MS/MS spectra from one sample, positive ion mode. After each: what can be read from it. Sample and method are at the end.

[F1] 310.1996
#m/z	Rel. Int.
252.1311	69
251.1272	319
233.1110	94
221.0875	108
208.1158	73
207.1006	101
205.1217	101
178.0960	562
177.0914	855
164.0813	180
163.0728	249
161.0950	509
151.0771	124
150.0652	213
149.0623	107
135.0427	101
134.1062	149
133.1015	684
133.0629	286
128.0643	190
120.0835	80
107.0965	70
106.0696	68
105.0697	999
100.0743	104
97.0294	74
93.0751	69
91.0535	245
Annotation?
The ion is C17H28NO4+. (p = 0.95). RT = 239 s.
Annotated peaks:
  251.1272 C14H19O4+ (C3H9N lost)
  207.1006 C12H15O3+
  205.1217 C13H17O2+
  164.0813 C10H12O2+•
  161.0950 C11H13O+
  135.0427 C8H7O2+
  133.1015 C10H13+
  105.0697 C8H9+
  100.0743 C5H10NO+
  91.0535 C7H7+

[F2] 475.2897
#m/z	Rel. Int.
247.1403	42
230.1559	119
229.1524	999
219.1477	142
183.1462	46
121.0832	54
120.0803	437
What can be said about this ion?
The ion is C25H39N4O5+. (p = 1.00). RT = 239 s.
Annotated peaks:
  229.1524 C11H21N2O3+
  219.1477 C13H19N2O+
  120.0803 C8H10N+

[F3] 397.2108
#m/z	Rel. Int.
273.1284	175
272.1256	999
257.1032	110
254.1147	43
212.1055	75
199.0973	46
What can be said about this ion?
The ion is C23H29N2O4+. (p = 0.97). RT = 284 s.
Annotated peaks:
  272.1256 C16H18NO3+
  257.1032 C15H15NO3+•
  254.1147 C16H16NO2+
  212.1055 C14H14NO+

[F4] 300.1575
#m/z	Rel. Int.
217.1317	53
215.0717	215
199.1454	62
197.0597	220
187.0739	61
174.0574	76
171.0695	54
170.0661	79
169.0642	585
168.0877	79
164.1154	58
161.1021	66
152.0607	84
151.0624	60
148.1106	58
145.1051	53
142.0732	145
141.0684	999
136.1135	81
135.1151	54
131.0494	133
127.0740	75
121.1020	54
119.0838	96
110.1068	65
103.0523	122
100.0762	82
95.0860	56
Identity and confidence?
The ion is C18H22NO3+. (p = 0.99). RT = 320 s.
Annotated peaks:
  197.0597 C13H9O2+
  187.0739 C12H11O2+
  169.0642 C12H9O+
  141.0684 C11H9+
  135.1151 C10H15+
  131.0494 C9H7O+
  127.0740 C7H11O2+
  119.0838 C9H11+
  95.0860 C7H11+

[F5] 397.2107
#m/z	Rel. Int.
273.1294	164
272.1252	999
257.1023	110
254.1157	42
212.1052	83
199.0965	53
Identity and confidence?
The ion is C23H29N2O4+. (p = 0.97). RT = 283 s.
Annotated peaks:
  272.1252 C16H18NO3+
  257.1023 C15H15NO3+•
  254.1157 C16H16NO2+
  212.1052 C14H14NO+
  199.0965 C10H15O4+

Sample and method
The study covers: Homo sapiens, Bacteria
Mass spectrometer: Orbitrap Fusion
Preparation in this study: Fecal samples; TMT MS3 quantitative proteomics on Orbitrap Fusion; metabolomics by LC-MS/MS on Bruker Maxis qTOF.
Study: UC Severity Multiomics MSV000082094
